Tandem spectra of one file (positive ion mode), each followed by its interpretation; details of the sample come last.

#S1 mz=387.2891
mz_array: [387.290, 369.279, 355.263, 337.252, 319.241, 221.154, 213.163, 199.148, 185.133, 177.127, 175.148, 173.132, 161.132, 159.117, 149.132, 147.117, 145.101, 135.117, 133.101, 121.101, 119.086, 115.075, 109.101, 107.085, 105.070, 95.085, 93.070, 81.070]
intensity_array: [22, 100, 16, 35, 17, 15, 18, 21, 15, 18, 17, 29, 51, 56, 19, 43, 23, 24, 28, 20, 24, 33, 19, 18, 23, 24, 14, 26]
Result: Ion formula C25H39O3+; adduct and structure open. Class: Steroids and steroid derivatives. (p = 1.00). Retention time: 5.6 min.
Annotated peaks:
- 81.070 C6H9+
- 93.070 C7H9+
- 95.085 C7H11+
- 105.070 C8H9+
- 107.085 C8H11+
- 109.101 C8H13+
- 115.075 C6H11O2+
- 119.086 C9H11+
- 121.101 C9H13+
- 133.101 C10H13+
- 135.117 C10H15+
- 145.101 C11H13+
- 147.117 C11H15+
- 149.132 C11H17+
- 159.117 C12H15+
- 161.132 C12H17+
- 173.132 C13H17+
- 175.148 C13H19+
- 177.127 C12H17O+
- 185.133 C14H17+
- 199.148 C15H19+
- 213.163 C16H21+
- 221.154 C14H21O2+
- 319.241 C24H31+ (CH8O3 lost)
- 337.252 C24H33O+ (CH6O2 lost)
- 355.263 C24H35O2+ (CH4O lost)
- 369.279 C25H37O2+ (H2O lost)
- 387.290 precursor

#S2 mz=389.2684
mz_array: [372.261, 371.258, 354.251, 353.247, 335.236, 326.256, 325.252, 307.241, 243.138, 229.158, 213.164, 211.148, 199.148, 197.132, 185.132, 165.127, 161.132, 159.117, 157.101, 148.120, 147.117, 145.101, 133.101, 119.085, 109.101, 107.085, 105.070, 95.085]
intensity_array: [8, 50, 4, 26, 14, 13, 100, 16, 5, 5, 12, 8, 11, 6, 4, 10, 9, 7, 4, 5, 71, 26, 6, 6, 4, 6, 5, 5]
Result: Ion formula C24H37O4+; adduct and structure open. Class: Steroids and steroid derivatives. (p = 1.00). Retention time: 5.5 min.
Annotated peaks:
- 95.085 C7H11+
- 105.070 C8H9+
- 107.085 C8H11+
- 109.101 C8H13+
- 119.085 C9H11+
- 133.101 C10H13+
- 145.101 C11H13+
- 147.117 C11H15+
- 159.117 C12H15+
- 161.132 C12H17+
- 165.127 C11H17O+
- 185.132 C14H17+
- 197.132 C15H17+
- 199.148 C15H19+
- 211.148 C16H19+
- 213.164 C16H21+
- 229.158 C16H21O+
- 243.138 C16H19O2+
- 307.241 C23H31+ (CH6O4 lost)
- 325.252 C23H33O+ (CH2O2 + H2O lost)
- 335.236 C24H31O+ (3 H2O lost)
- 353.247 C24H33O2+ (2 H2O lost)
- 371.258 C24H35O3+ (H2O lost)

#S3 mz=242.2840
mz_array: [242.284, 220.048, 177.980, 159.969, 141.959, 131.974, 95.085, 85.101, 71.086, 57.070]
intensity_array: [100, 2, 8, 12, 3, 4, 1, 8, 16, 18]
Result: Ion formula C16H36N+; adduct and structure open. Class: Organonitrogen compounds. (p = 1.00). Retention time: 6.1 min.
Annotated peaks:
- 57.070 C4H9+
- 71.086 C5H11+
- 85.101 C6H13+
- 242.284 precursor

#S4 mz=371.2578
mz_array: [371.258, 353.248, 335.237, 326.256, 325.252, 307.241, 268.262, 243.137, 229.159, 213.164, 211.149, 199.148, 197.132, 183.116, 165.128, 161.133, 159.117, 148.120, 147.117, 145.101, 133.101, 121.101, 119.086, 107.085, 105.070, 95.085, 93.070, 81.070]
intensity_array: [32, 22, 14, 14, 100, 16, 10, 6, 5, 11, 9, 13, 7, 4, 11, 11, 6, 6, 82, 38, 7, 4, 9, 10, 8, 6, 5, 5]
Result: Ion formula C24H35O3+; adduct and structure open. Class: Steroids and steroid derivatives. (p = 1.00). Retention time: 5.5 min.
Annotated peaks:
- 81.070 C6H9+
- 93.070 C7H9+
- 95.085 C7H11+
- 105.070 C8H9+
- 107.085 C8H11+
- 119.086 C9H11+
- 121.101 C9H13+
- 133.101 C10H13+
- 145.101 C11H13+
- 147.117 C11H15+
- 159.117 C12H15+
- 161.133 C12H17+
- 165.128 C11H17O+
- 183.116 C14H15+
- 197.132 C15H17+
- 199.148 C15H19+
- 211.149 C16H19+
- 213.164 C16H21+
- 229.159 C16H21O+
- 243.137 C16H19O2+
- 325.252 C23H33O+ (CH2O2 lost)
- 335.237 C24H31O+ (2 H2O lost)
- 353.248 C24H33O2+ (H2O lost)
- 371.258 precursor

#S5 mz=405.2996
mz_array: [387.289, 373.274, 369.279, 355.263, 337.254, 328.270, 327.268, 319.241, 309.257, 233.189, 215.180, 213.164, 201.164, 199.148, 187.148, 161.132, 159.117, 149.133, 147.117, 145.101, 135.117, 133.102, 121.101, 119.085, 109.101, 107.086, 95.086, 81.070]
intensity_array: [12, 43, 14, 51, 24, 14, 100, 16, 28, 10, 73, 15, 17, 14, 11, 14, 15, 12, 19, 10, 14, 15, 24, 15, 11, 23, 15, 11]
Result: Level 3: C25H40O4 | [M+H]+ | methyl (3alpha)-3-hydroxy-12-oxocholan-24-oate or isomer | C(=O)(CCC(C)C1CCC2C3CCC4CC(O)CCC4(C)C3CC(=O)C12C)OC. Belongs to Steroids and steroid derivatives. Retention time: 6.2 min.
Annotated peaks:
- 81.070 C6H9+
- 95.086 C7H11+
- 107.086 C8H11+
- 109.101 C8H13+
- 119.085 C9H11+
- 121.101 C9H13+
- 133.102 C10H13+
- 135.117 C10H15+
- 145.101 C11H13+
- 147.117 C11H15+
- 149.133 C11H17+
- 159.117 C12H15+
- 161.132 C12H17+
- 187.148 C14H19+
- 199.148 C15H19+
- 201.164 C15H21+
- 213.164 C16H21+
- 215.180 C16H23+
- 309.257 C23H33+ (C2H8O4 lost)
- 319.241 C24H31+ (CH10O4 lost)
- 327.268 C23H35O+ (C2H6O3 lost)
- 337.254 C24H33O+ (CH8O3 lost)
- 355.263 C24H35O2+ (CH6O2 lost)
- 369.279 C25H37O2+ (2 H2O lost)
- 373.274 C24H37O3+ (CH4O lost)
- 387.289 C25H39O3+ (H2O lost)

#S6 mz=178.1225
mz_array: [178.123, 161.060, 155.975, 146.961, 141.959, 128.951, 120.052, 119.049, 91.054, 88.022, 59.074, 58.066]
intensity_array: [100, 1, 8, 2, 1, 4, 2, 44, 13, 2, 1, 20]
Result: Ion formula C11H16NO+; adduct and structure open. (p = 1.00). Retention time: 5.8 min.
Annotated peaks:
- 58.066 C3H8N+
- 91.054 C7H7+ (C4H9NO lost)
- 119.049 C8H7O+ (C3H9N lost)
- 178.123 precursor
Candidates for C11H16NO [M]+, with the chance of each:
- (3-formylphenyl)methyl-trimethylazanium, C[N+](C)(C)Cc1cccc(C=O)c1 (34%)
- (2-formylphenyl)methyl-trimethylazanium, C[N+](C)(C)Cc1ccccc1C=O (27%)
- trimethyl(phenacyl)azanium, C[N+](C)(C)CC(=O)c1ccccc1 (16%)
- (4-formylphenyl)methyl-trimethylazanium, C[N+](C)(C)Cc1ccc(C=O)cc1 (4%)
- none of these (19%)

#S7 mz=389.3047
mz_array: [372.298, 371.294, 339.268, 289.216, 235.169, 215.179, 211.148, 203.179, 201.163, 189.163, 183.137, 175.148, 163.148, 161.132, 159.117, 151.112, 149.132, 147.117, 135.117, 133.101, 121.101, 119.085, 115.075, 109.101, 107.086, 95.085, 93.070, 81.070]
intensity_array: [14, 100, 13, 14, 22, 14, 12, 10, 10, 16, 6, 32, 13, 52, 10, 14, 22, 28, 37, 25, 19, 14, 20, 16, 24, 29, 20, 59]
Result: Ion formula C25H41O3+; adduct and structure open. Class: Steroids and steroid derivatives. (p = 1.00). Retention time: 6.1 min.
Annotated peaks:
- 81.070 C6H9+
- 93.070 C7H9+
- 95.085 C7H11+
- 107.086 C8H11+
- 109.101 C8H13+
- 115.075 C6H11O2+
- 119.085 C9H11+
- 121.101 C9H13+
- 133.101 C10H13+
- 135.117 C10H15+
- 147.117 C11H15+
- 149.132 C11H17+
- 151.112 C10H15O+
- 159.117 C12H15+
- 161.132 C12H17+
- 163.148 C12H19+
- 175.148 C13H19+
- 183.137 C11H19O2+
- 189.163 C14H21+
- 201.163 C15H21+
- 203.179 C15H23+
- 211.148 C16H19+
- 215.179 C16H23+
- 235.169 C15H23O2+
- 289.216 C19H29O2+
- 339.268 C24H35O+ (CH6O2 lost)
- 371.294 C25H39O2+ (H2O lost)

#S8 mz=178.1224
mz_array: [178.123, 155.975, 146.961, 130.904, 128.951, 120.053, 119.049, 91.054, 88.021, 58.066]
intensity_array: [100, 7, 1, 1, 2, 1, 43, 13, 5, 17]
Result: Ion formula C11H16NO+; adduct and structure open. (p = 1.00). Retention time: 6.2 min.
Annotated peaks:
- 58.066 C3H8N+
- 91.054 C7H7+ (C4H9NO lost)
- 119.049 C8H7O+ (C3H9N lost)
- 178.123 precursor
Candidates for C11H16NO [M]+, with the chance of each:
- (3-formylphenyl)methyl-trimethylazanium, C[N+](C)(C)Cc1cccc(C=O)c1 (34%)
- (2-formylphenyl)methyl-trimethylazanium, C[N+](C)(C)Cc1ccccc1C=O (27%)
- trimethyl(phenacyl)azanium, C[N+](C)(C)CC(=O)c1ccccc1 (16%)
- (4-formylphenyl)methyl-trimethylazanium, C[N+](C)(C)Cc1ccc(C=O)cc1 (4%)
- none of these (19%)

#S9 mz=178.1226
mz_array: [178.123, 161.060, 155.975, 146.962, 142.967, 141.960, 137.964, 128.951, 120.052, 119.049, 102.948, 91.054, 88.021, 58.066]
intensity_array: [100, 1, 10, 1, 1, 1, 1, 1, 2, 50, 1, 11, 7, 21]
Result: Ion formula C11H16NO+; adduct and structure open. (p = 1.00). Retention time: 5.6 min.
Annotated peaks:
- 58.066 C3H8N+
- 91.054 C7H7+ (C4H9NO lost)
- 119.049 C8H7O+ (C3H9N lost)
- 178.123 precursor
Candidates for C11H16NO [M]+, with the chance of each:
- (3-formylphenyl)methyl-trimethylazanium, C[N+](C)(C)Cc1cccc(C=O)c1 (34%)
- (2-formylphenyl)methyl-trimethylazanium, C[N+](C)(C)Cc1ccccc1C=O (27%)
- trimethyl(phenacyl)azanium, C[N+](C)(C)CC(=O)c1ccccc1 (16%)
- (4-formylphenyl)methyl-trimethylazanium, C[N+](C)(C)Cc1ccc(C=O)cc1 (4%)
- none of these (19%)

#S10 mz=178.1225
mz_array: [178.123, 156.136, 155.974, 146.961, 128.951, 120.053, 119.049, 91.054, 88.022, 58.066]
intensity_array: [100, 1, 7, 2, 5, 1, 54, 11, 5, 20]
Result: Ion formula C11H16NO+; adduct and structure open. (p = 1.00). Retention time: 6.0 min.
Annotated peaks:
- 58.066 C3H8N+
- 91.054 C7H7+ (C4H9NO lost)
- 119.049 C8H7O+ (C3H9N lost)
- 178.123 precursor
Candidates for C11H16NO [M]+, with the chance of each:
- (3-formylphenyl)methyl-trimethylazanium, C[N+](C)(C)Cc1cccc(C=O)c1 (34%)
- (2-formylphenyl)methyl-trimethylazanium, C[N+](C)(C)Cc1ccccc1C=O (27%)
- trimethyl(phenacyl)azanium, C[N+](C)(C)CC(=O)c1ccccc1 (16%)
- (4-formylphenyl)methyl-trimethylazanium, C[N+](C)(C)Cc1ccc(C=O)cc1 (4%)
- none of these (19%)

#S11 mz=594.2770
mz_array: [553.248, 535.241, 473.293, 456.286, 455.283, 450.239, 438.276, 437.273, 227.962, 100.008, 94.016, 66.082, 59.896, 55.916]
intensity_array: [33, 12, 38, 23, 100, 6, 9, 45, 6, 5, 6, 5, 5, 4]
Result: No annotation. Retention time: 5.7 min.

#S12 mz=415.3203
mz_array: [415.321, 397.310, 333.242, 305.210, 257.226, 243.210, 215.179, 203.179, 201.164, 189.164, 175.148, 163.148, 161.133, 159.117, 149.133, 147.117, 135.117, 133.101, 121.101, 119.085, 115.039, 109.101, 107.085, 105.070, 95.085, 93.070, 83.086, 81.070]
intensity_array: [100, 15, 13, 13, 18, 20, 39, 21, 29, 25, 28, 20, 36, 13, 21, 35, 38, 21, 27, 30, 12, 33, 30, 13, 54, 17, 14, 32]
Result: Ion formula C27H43O3+; adduct and structure open. Class: Steroids and steroid derivatives. (p = 1.00). Retention time: 5.7 min.
Annotated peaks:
- 81.070 C6H9+
- 83.086 C6H11+
- 93.070 C7H9+
- 95.085 C7H11+
- 105.070 C8H9+
- 107.085 C8H11+
- 109.101 C8H13+
- 115.039 C5H7O3+
- 119.085 C9H11+
- 121.101 C9H13+
- 133.101 C10H13+
- 135.117 C10H15+
- 147.117 C11H15+
- 149.133 C11H17+
- 159.117 C12H15+
- 161.133 C12H17+
- 163.148 C12H19+
- 175.148 C13H19+
- 189.164 C14H21+
- 201.164 C15H21+
- 203.179 C15H23+
- 215.179 C16H23+
- 243.210 C18H27+
- 257.226 C19H29+
- 333.242 C21H33O3+ (C6H10 lost)
- 397.310 C27H41O2+ (H2O lost)
- 415.321 precursor

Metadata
Species: Mus musculus
Instrument: Q Exactive
Preparation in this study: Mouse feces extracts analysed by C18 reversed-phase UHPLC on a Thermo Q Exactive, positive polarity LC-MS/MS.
This injection: genotype: wild type; material: feces; medium: low-fat diet
Data set: SEED - Fpr1
